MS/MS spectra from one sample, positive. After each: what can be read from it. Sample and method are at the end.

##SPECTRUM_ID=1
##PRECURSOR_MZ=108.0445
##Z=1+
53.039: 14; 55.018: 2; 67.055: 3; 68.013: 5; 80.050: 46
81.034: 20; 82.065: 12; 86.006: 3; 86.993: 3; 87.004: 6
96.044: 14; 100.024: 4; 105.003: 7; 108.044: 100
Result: The ion is C6H6NO+. Estimated probability 0.99. Retention time: 0.1 min.
Peak formulas, by exact mass: 108.044: C6H6NO+ precursor; 81.034: C5H5O+ (loss of HCN); 80.050: C5H6N+ (loss of CO); 68.013: C3H2NO+ (loss of C3H4); 55.018: C3H3O+ (loss of C3H3N); 53.039: C4H5+ (loss of C2HNO)
Ranked candidates: 3-amino-4-hydroxycyclohexa-2,5-dien-1-one, NC1=CC(=O)C=CC1O as [M+H-H2O]+ 9%; Pyridine-3-carbaldehyde, O=Cc1cccnc1 as [M+H]+ 5%; other 86%

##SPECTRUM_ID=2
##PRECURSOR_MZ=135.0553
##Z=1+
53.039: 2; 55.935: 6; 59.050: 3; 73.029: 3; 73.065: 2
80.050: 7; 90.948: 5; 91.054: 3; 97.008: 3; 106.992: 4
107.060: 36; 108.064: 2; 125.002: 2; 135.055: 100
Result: The ion is C7H7N2O+. Estimated probability 1.00. Retention time: 0.1 min.
Peak formulas, by exact mass: 135.055: C7H7N2O+ precursor; 107.060: C6H7N2+ (loss of CO); 80.050: C5H6N+ (loss of C2HNO); 53.039: C4H5+ (loss of C3H2N2O)

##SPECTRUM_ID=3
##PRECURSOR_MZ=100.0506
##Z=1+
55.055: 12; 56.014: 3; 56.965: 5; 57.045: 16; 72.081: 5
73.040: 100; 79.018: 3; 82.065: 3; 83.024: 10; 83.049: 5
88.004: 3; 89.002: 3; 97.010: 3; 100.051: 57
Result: Ion C3H6N3O+, likely [M+H]+ of C3H5N3O; structure open. Estimated probability 0.98. Retention time: 0.3 min.
Peak formulas, by exact mass: 100.051: C3H6N3O+ precursor; 83.024: C3H3N2O+ (loss of NH3); 73.040: C2H5N2O+ (loss of HCN); 57.045: C2H5N2+ (loss of HNCO)
Ranked candidates for C3H5N3O [M+H]+: cyanomethylurea, N#CCNC(N)=O 13%; 5-amino-1H-imidazol-4-ol, Nc1[nH]cnc1O 7%; N=C1OC(=N)C1N (in silico) 6%; 4-amino-1,3-dihydroimidazol-2-one, Nc1c[nH]c(=O)[nH]1 5%; 2,5-dihydro-1H-1,3,5-triazin-6-one, O=C1NC=NCN1 5%; other 64%

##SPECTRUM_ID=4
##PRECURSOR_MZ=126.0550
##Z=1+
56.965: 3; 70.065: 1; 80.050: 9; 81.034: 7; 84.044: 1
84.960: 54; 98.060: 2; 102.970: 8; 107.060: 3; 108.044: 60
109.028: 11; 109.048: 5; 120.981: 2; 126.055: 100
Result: Ion C6H8NO2+, likely [M+H]+ of C6H7NO2; structure open. Estimated probability 0.96. Retention time: 0.6 min.
Peak formulas, by exact mass: 126.055: C6H8NO2+ precursor; 109.028: C6H5O2+ (loss of NH3); 108.044: C6H6NO+ (loss of H2O); 81.034: C5H5O+ (loss of CH3NO); 80.050: C5H6N+ (loss of CH2O2)
Ranked candidates for C6H7NO2 [M+H]+: 4-aminobenzene-1,3-diol, Nc1ccc(O)cc1O 11%; 4-Aminocatechol, Nc1ccc(O)c(O)c1 11%; 3-aminobenzene-1,2-diol, Nc1cccc(O)c1O 7%; 2-aminobenzene-1,3-diol, Nc1c(O)cccc1O 5%; aminohydroquinone, Nc1cc(O)ccc1O 4%; other 62%

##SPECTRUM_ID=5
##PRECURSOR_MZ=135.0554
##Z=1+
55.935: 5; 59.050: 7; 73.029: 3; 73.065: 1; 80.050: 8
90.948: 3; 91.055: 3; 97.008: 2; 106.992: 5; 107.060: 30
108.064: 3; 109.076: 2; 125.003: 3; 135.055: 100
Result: The ion is C7H7N2O+. Estimated probability 1.00. Retention time: 0.6 min.
Peak formulas, by exact mass: 135.055: C7H7N2O+ precursor; 107.060: C6H7N2+ (loss of CO); 80.050: C5H6N+ (loss of C2HNO)

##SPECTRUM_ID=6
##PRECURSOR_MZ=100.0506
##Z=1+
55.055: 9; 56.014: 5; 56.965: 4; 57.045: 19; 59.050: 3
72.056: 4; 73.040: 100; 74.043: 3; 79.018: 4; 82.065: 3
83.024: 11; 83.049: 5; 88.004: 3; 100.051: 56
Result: Ion C3H6N3O+, likely [M+H]+ of C3H5N3O; structure open. Estimated probability 0.98. Retention time: 0.7 min.
Peak formulas, by exact mass: 100.051: C3H6N3O+ precursor; 83.024: C3H3N2O+ (loss of NH3); 73.040: C2H5N2O+ (loss of HCN); 57.045: C2H5N2+ (loss of HNCO); 56.014: C2H2NO+ (loss of CH4N2)
Ranked candidates for C3H5N3O [M+H]+: cyanomethylurea, N#CCNC(N)=O 13%; 5-amino-1H-imidazol-4-ol, Nc1[nH]cnc1O 7%; N=C1OC(=N)C1N (in silico) 6%; 4-amino-1,3-dihydroimidazol-2-one, Nc1c[nH]c(=O)[nH]1 5%; 2,5-dihydro-1H-1,3,5-triazin-6-one, O=C1NC=NCN1 5%; other 64%

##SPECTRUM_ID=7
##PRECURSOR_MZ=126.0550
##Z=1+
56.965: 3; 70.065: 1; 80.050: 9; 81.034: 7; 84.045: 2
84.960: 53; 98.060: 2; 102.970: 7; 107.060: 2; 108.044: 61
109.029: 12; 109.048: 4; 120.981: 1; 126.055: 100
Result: Ion C6H8NO2+, likely [M+H]+ of C6H7NO2; structure open. Class: Phenols. Estimated probability 0.96. Retention time: 0.9 min.
Peak formulas, by exact mass: 126.055: C6H8NO2+ precursor; 109.029: C6H5O2+ (loss of NH3); 108.044: C6H6NO+ (loss of H2O); 81.034: C5H5O+ (loss of CH3NO); 80.050: C5H6N+ (loss of CH2O2)
Ranked candidates for C6H7NO2 [M+H]+: 4-aminobenzene-1,3-diol, Nc1ccc(O)cc1O 11%; 4-Aminocatechol, Nc1ccc(O)c(O)c1 11%; 3-aminobenzene-1,2-diol, Nc1cccc(O)c1O 7%; 2-aminobenzene-1,3-diol, Nc1c(O)cccc1O 5%; aminohydroquinone, Nc1cc(O)ccc1O 4%; other 62%

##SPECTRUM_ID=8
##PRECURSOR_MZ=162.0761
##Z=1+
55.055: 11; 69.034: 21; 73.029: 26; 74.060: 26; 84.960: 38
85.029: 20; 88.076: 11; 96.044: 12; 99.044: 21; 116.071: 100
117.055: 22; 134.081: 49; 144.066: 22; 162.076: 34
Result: The ion is C6H12NO4+. Estimated probability 1.00. Retention time: 1.2 min.
Peak formulas, by exact mass: 162.076: C6H12NO4+ precursor; 144.066: C6H10NO3+ (loss of H2O); 134.081: C5H12NO3+ (loss of CO); 117.055: C5H9O3+ (loss of CH3NO); 116.071: C5H10NO2+ (loss of CH2O2); 99.044: C5H7O2+ (loss of CH5NO2); 96.044: C5H6NO+ (loss of CH6O3); 88.076: C4H10NO+ (loss of C2H2O3); 85.029: C4H5O2+ (loss of C2H7NO2); 74.060: C3H8NO+ (loss of C3H4O3); 73.029: C3H5O2+ (loss of C3H7NO2); 69.034: C4H5O+ (loss of C2H7NO3); 55.055: C4H7+

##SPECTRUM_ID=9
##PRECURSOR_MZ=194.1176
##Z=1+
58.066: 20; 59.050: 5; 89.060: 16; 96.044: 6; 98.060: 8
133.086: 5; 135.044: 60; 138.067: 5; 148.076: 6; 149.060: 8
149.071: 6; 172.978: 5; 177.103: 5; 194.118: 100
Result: The ion is C11H16NO2+. Estimated probability 0.99. Retention time: 1.6 min.
Peak formulas, by exact mass: 194.118: C11H16NO2+ precursor; 149.060: C9H9O2+ (loss of C2H7N); 148.076: C9H10NO+ (loss of C2H6O); 135.044: C8H7O2+ (loss of C3H9N); 98.060: C5H8NO+ (loss of C6H8O); 96.044: C5H6NO+ (loss of C6H10O); 59.050: C3H7O+; 58.066: C3H8N+
Ranked candidates: (3-carboxyphenyl)methyl-trimethylazanium, C[N+](C)(C)Cc1cccc(C(=O)O)c1 as [M]+ 21%; (4-carboxyphenyl)methyl-trimethylazanium, C[N+](C)(C)Cc1ccc(C(=O)O)cc1 as [M]+ 15%; 1,3-Benzodioxolylbutanamine, CCC(N)Cc1ccc2c(c1)OCO2 as [M+H]+ 8%; C[N+](C)(C)Cc1ccc2c(c1)OCO2 as [M]+ (in silico) 3%; other 53%

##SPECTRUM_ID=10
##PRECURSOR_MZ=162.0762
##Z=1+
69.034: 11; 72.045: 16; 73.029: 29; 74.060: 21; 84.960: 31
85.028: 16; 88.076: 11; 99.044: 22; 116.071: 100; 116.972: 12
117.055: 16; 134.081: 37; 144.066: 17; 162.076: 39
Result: The ion is C6H12NO4+. Estimated probability 1.00. Retention time: 1.7 min.
Peak formulas, by exact mass: 162.076: C6H12NO4+ precursor; 144.066: C6H10NO3+ (loss of H2O); 134.081: C5H12NO3+ (loss of CO); 117.055: C5H9O3+ (loss of CH3NO); 116.071: C5H10NO2+ (loss of CH2O2); 99.044: C5H7O2+ (loss of CH5NO2); 88.076: C4H10NO+ (loss of C2H2O3); 85.028: C4H5O2+ (loss of C2H7NO2); 74.060: C3H8NO+ (loss of C3H4O3); 73.029: C3H5O2+ (loss of C3H7NO2); 72.045: C3H6NO+ (loss of C3H6O3); 69.034: C4H5O+ (loss of C2H7NO3)

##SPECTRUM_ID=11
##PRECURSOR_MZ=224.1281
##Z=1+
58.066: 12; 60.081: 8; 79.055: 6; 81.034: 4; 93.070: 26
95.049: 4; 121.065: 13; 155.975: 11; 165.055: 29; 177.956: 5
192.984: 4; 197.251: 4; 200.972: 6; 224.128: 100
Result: The ion is C12H18NO3+. Estimated probability 1.00. Retention time: 1.8 min.
Peak formulas, by exact mass: 224.128: C12H18NO3+ precursor; 165.055: C9H9O3+ (loss of C3H9N); 121.065: C8H9O+; 95.049: C6H7O+; 93.070: C7H9+; 81.034: C5H5O+; 79.055: C6H7+; 60.081: C3H10N+; 58.066: C3H8N+

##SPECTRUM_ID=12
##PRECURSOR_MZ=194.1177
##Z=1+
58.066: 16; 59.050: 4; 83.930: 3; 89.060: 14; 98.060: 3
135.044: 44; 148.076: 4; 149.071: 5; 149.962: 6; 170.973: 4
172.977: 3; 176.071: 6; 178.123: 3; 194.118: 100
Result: The ion is C11H16NO2+. Estimated probability 0.99. Retention time: 2.0 min.
Peak formulas, by exact mass: 194.118: C11H16NO2+ precursor; 148.076: C9H10NO+ (loss of C2H6O); 135.044: C8H7O2+ (loss of C3H9N); 98.060: C5H8NO+ (loss of C6H8O); 59.050: C3H7O+; 58.066: C3H8N+
Ranked candidates: (3-carboxyphenyl)methyl-trimethylazanium, C[N+](C)(C)Cc1cccc(C(=O)O)c1 as [M]+ 21%; (4-carboxyphenyl)methyl-trimethylazanium, C[N+](C)(C)Cc1ccc(C(=O)O)cc1 as [M]+ 15%; 1,3-Benzodioxolylbutanamine, CCC(N)Cc1ccc2c(c1)OCO2 as [M+H]+ 8%; C[N+](C)(C)Cc1ccc2c(c1)OCO2 as [M]+ (in silico) 3%; other 53%

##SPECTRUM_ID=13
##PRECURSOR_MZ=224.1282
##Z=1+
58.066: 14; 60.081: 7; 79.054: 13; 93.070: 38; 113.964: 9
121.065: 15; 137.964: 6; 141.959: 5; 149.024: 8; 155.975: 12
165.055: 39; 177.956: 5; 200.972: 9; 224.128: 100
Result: The ion is C12H18NO3+. Estimated probability 1.00. Retention time: 2.3 min.
Peak formulas, by exact mass: 224.128: C12H18NO3+ precursor; 165.055: C9H9O3+ (loss of C3H9N); 121.065: C8H9O+; 93.070: C7H9+; 79.054: C6H7+; 60.081: C3H10N+; 58.066: C3H8N+

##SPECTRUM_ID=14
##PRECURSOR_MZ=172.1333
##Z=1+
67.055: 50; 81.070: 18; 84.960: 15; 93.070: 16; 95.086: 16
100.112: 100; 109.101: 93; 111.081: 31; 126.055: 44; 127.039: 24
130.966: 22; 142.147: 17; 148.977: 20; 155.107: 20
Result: The ion is C9H18NO2+. Estimated probability 1.00. Retention time: 2.5 min.
Peak formulas, by exact mass: 155.107: C9H15O2+ (loss of NH3); 111.081: C7H11O+ (loss of C2H7NO); 109.101: C8H13+ (loss of CH5NO2); 95.086: C7H11+ (loss of C2H7NO2); 93.070: C7H9+ (loss of C2H9NO2); 81.070: C6H9+ (loss of C3H9NO2); 67.055: C5H7+

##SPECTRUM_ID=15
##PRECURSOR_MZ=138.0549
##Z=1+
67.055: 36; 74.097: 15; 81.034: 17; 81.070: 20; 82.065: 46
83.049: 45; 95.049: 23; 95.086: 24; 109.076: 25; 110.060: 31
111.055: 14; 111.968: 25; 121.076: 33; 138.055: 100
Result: The ion is C7H8NO2+. Estimated probability 0.99. Retention time: 3.0 min.
Peak formulas, by exact mass: 138.055: C7H8NO2+ precursor; 110.060: C6H8NO+ (loss of CO); 95.049: C6H7O+ (loss of HNCO); 83.049: C5H7O+ (loss of C2HNO); 82.065: C5H8N+ (loss of C2O2); 81.034: C5H5O+ (loss of C2H3NO); 67.055: C5H7+ (loss of C2HNO2)

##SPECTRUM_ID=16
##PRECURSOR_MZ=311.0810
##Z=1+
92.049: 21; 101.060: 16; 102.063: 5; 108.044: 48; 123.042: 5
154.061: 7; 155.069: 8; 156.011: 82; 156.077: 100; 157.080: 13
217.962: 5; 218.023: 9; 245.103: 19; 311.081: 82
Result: [M+H]+, C12H14N4O4S, O(C)c1cc(NS(=O)(=O)c2ccc(N)cc2)nc(OC)n1, Sulfadimethoxine [level 2] The isomer Sulfadoxine (COc1ncnc(NS(=O)(=O)c2ccc(N)cc2)c1OC) fits about as well. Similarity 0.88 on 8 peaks. Retention time: 3.2 min.
Peak formulas, by exact mass: 311.081: C12H15N4O4S+ precursor; 245.103: C12H13N4O2+ (loss of H2O2S); 218.023: C6H8N3O4S+ (loss of C6H7N); 156.077: C6H10N3O2+; 156.011: C6H6NO2S+; 154.061: C6H8N3O2+; 108.044: C6H6NO+; 92.049: C6H6N+

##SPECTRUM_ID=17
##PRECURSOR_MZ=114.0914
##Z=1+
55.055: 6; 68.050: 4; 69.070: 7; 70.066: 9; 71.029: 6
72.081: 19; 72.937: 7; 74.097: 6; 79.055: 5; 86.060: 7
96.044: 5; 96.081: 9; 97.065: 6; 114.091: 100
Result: The ion is C6H12NO+. Estimated probability 1.00. Retention time: 3.2 min.
Peak formulas, by exact mass: 114.091: C6H12NO+ precursor; 97.065: C6H9O+ (loss of NH3); 96.081: C6H10N+ (loss of H2O); 86.060: C4H8NO+ (loss of C2H4); 79.055: C6H7+ (loss of H2O + NH3); 72.081: C4H10N+ (loss of C2H2O); 70.066: C4H8N+ (loss of C2H4O); 69.070: C5H9+ (loss of CH3NO); 68.050: C4H6N+ (loss of C2H6O); 55.055: C4H7+ (loss of C2H5NO)

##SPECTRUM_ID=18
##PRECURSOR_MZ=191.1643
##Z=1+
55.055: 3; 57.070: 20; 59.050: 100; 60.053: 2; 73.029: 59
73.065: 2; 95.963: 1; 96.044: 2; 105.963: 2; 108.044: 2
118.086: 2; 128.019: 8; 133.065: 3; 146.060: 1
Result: Ion C10H23O3+, likely [M+H]+ of C10H22O3; structure open. Estimated probability 0.97. Retention time: 3.4 min.
Peak formulas, by exact mass: 73.029: C3H5O2+; 59.050: C3H7O+; 57.070: C4H9+
Ranked candidates for C10H22O3 [M+H]+: 1-(1-butoxypropan-2-yloxy)propan-2-ol, CCCCOCC(C)OCC(C)O 22%; 2-(2-butoxypropoxy)propan-1-ol, CCCCOC(C)COC(C)CO 6%; 3-(3-butoxypropoxy)propan-1-ol, CCCCOCCCOCCCO (in silico) 4%; other 68%

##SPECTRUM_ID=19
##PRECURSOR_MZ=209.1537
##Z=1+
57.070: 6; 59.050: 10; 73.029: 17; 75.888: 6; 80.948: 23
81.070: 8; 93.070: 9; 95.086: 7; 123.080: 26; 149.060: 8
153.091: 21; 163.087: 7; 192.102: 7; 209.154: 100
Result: The ion is C13H21O2+. Estimated probability 0.93. Retention time: 3.6 min.
Peak formulas, by exact mass: 209.154: C13H21O2+ precursor; 153.091: C9H13O2+ (loss of C4H8); 123.080: C8H11O+ (loss of C5H10O); 95.086: C7H11+; 93.070: C7H9+; 81.070: C6H9+; 73.029: C3H5O2+; 59.050: C3H7O+; 57.070: C4H9+

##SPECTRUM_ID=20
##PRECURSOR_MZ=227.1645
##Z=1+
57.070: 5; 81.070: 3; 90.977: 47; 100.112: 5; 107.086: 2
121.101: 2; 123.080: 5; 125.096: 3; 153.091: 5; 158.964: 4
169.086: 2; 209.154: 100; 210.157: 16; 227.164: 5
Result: Ion C13H23O3+, likely [M+H]+ of C13H22O3; structure open. Estimated probability 0.96. Retention time: 3.6 min.
Peak formulas, by exact mass: 227.164: C13H23O3+ precursor; 209.154: C13H21O2+ (loss of H2O); 153.091: C9H13O2+ (loss of C4H10O); 123.080: C8H11O+; 57.070: C4H9+

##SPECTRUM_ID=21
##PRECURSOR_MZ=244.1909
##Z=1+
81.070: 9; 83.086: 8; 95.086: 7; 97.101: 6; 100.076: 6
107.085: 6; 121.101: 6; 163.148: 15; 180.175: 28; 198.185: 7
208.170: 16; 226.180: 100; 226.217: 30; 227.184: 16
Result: Ion C13H26NO3+, likely [M+H]+ of C13H25NO3; structure open. Class: Fatty Acyls. Estimated probability 0.96. Retention time: 3.6 min.
Peak formulas, by exact mass: 226.180: C13H24NO2+ (loss of H2O); 208.170: C13H22NO+ (loss of 2 H2O); 198.185: C12H24NO+ (loss of CH2O2); 180.175: C12H22N+ (loss of CH2O2 + H2O); 163.148: C12H19+ (loss of CH7NO3); 121.101: C9H13+; 107.085: C8H11+; 100.076: C5H10NO+; 97.101: C7H13+; 95.086: C7H11+; 83.086: C6H11+; 81.070: C6H9+
Ranked candidates for C13H25NO3 [M+H]+: 13-amino-13-oxotridecanoic acid, NC(=O)CCCCCCCCCCCC(=O)O (in silico) 21%; other 79%

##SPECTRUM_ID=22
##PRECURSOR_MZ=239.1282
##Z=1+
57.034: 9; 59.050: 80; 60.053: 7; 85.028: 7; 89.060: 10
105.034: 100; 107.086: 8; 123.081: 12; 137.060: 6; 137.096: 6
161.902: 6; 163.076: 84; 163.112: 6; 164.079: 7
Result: Ion C13H19O4+, likely [M+H]+ of C13H18O4; structure open. Estimated probability 0.95. Retention time: 3.7 min.
Peak formulas, by exact mass: 163.112: C11H15O+ (loss of C2H4O3); 163.076: C10H11O2+ (loss of C3H8O2); 137.096: C9H13O+; 137.060: C8H9O2+; 123.081: C8H11O+; 107.086: C8H11+; 105.034: C7H5O+; 89.060: C4H9O2+; 85.028: C4H5O2+; 59.050: C3H7O+; 57.034: C3H5O+
Ranked candidates for C13H18O4 [M+H]+: 2-[2-(2-methoxyethoxy)ethoxy]-1-phenylethanone, COCCOCCOCC(=O)c1ccccc1 14%; 1-(2-hydroxypropoxy)propan-2-yl benzoate, CC(O)COCC(C)OC(=O)c1ccccc1 9%; other 77%

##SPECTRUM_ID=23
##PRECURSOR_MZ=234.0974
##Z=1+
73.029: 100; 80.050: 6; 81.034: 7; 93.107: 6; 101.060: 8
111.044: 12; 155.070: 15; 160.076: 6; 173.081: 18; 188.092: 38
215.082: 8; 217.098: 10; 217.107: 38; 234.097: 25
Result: The ion is C9H16NO6+. Estimated probability 0.97. Retention time: 3.8 min.
Peak formulas, by exact mass: 234.097: C9H16NO6+ precursor; 188.092: C8H14NO4+ (loss of CH2O2); 173.081: C8H13O4+ (loss of CH3NO2); 155.070: C8H11O3+ (loss of CH5NO3); 111.044: C6H7O2+; 101.060: C5H9O2+; 81.034: C5H5O+; 80.050: C5H6N+; 73.029: C3H5O2+
Ranked candidates for C9H15NO6 [M+H]+: 2-[bis(2-formyloxyethyl)amino]ethyl formate, O=COCCN(CCOC=O)CCOC=O 17%; 2-[(1-carboxy-2-methylpropyl)amino]butanedioic acid, CC(C)C(NC(CC(=O)O)C(=O)O)C(=O)O 4%; 2-[[(1S)-1-carboxyethyl]amino]hexanedioic acid, CC(NC(CCCC(=O)O)C(=O)O)C(=O)O 3%; other 76%

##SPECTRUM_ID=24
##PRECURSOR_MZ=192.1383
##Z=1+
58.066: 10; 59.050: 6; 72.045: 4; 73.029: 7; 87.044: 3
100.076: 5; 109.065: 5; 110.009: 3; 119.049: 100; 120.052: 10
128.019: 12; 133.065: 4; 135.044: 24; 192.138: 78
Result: The ion is C12H18NO+. Class: Benzene and substituted derivatives. Estimated probability 1.00. Retention time: 3.8 min.
Peak formulas, by exact mass: 192.138: C12H18NO+ precursor; 133.065: C9H9O+ (loss of C3H9N); 119.049: C8H7O+ (loss of C4H11N); 109.065: C7H9O+ (loss of C5H9N); 100.076: C5H10NO+ (loss of C7H8); 72.045: C3H6NO+; 59.050: C3H7O+; 58.066: C3H8N+

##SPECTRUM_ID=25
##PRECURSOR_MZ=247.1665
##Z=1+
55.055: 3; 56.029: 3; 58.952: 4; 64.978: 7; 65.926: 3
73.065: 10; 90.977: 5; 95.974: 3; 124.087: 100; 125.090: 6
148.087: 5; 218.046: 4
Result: The ion is C12H19N6+. Estimated probability 0.92. Retention time: 3.9 min.
Peak formulas, by exact mass: 148.087: C8H10N3+ (loss of C4H9N3); 124.087: C6H10N3+

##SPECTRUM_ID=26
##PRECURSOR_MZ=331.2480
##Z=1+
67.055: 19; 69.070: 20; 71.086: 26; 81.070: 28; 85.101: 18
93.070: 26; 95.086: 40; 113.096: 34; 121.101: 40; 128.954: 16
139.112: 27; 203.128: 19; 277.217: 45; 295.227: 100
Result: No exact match. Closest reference: FA 18:1;O2 ([M+H]+ 315.2530), shifted by +15.9949 (+O). So [M+H]+ of C18H34O5. Treat the relationship as a lead only. Retention time: 3.9 min.
Peak formulas, by exact mass: 295.227: C18H31O3+ (loss of 2 H2O); 277.217: C18H29O2+ (loss of 3 H2O); 203.128: C10H19O4+; 139.112: C9H15O+; 121.101: C9H13+; 113.096: C7H13O+; 95.086: C7H11+; 93.070: C7H9+; 85.101: C6H13+; 81.070: C6H9+; 71.086: C5H11+; 69.070: C5H9+; 67.055: C5H7+

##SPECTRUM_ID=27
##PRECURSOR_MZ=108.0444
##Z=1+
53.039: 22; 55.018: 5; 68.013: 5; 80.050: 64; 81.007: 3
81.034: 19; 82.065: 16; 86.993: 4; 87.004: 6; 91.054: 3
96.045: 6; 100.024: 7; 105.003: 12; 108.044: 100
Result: The ion is C6H6NO+. Estimated probability 0.99. Retention time: 3.9 min.
Peak formulas, by exact mass: 108.044: C6H6NO+ precursor; 81.034: C5H5O+ (loss of HCN); 80.050: C5H6N+ (loss of CO); 68.013: C3H2NO+ (loss of C3H4); 55.018: C3H3O+ (loss of C3H3N); 53.039: C4H5+ (loss of C2HNO)
Ranked candidates: 3-amino-4-hydroxycyclohexa-2,5-dien-1-one, NC1=CC(=O)C=CC1O as [M+H-H2O]+ 18%; Pyridine-3-carbaldehyde, O=Cc1cccnc1 as [M+H]+ 5%; other 77%

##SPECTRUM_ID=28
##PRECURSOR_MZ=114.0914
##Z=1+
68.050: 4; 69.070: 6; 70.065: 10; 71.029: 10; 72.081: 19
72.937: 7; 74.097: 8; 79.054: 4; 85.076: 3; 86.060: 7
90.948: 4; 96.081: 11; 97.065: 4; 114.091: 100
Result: The ion is C6H12NO+. Estimated probability 1.00. Retention time: 4.0 min.
Peak formulas, by exact mass: 114.091: C6H12NO+ precursor; 97.065: C6H9O+ (loss of NH3); 96.081: C6H10N+ (loss of H2O); 86.060: C4H8NO+ (loss of C2H4); 79.054: C6H7+ (loss of H2O + NH3); 72.081: C4H10N+ (loss of C2H2O); 70.065: C4H8N+ (loss of C2H4O); 69.070: C5H9+ (loss of CH3NO); 68.050: C4H6N+ (loss of C2H6O)

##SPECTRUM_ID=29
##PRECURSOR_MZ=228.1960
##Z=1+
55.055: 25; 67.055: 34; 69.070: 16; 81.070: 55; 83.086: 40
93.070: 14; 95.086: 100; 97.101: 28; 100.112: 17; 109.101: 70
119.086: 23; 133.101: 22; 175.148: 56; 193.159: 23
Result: The ion is C13H26NO2+. Estimated probability 1.00. Retention time: 4.0 min.
Peak formulas, by exact mass: 193.159: C13H21O+ (loss of H2O + NH3); 175.148: C13H19+ (loss of 2 H2O + NH3); 133.101: C10H13+ (loss of C3H13NO2); 119.086: C9H11+; 109.101: C8H13+; 100.112: C6H14N+; 97.101: C7H13+; 95.086: C7H11+; 93.070: C7H9+; 83.086: C6H11+; 81.070: C6H9+; 69.070: C5H9+; 67.055: C5H7+; 55.055: C4H7+

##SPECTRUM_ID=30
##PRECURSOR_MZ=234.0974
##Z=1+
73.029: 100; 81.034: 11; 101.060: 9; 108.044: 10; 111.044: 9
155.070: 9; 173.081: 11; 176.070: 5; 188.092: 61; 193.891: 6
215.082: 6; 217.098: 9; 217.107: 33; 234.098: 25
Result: The ion is C9H16NO6+. Estimated probability 0.97. Retention time: 4.3 min.
Peak formulas, by exact mass: 234.098: C9H16NO6+ precursor; 188.092: C8H14NO4+ (loss of CH2O2); 173.081: C8H13O4+ (loss of CH3NO2); 155.070: C8H11O3+ (loss of CH5NO3); 111.044: C6H7O2+; 108.044: C6H6NO+; 101.060: C5H9O2+; 81.034: C5H5O+; 73.029: C3H5O2+
Ranked candidates for C9H15NO6 [M+H]+: 2-[bis(2-formyloxyethyl)amino]ethyl formate, O=COCCN(CCOC=O)CCOC=O 17%; 2-[(1-carboxy-2-methylpropyl)amino]butanedioic acid, CC(C)C(NC(CC(=O)O)C(=O)O)C(=O)O 4%; 2-[[(1S)-1-carboxyethyl]amino]hexanedioic acid, CC(NC(CCCC(=O)O)C(=O)O)C(=O)O 3%; other 76%

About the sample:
Mass spectrometer: Q Exactive
Run type: blank
Method: no injection blank
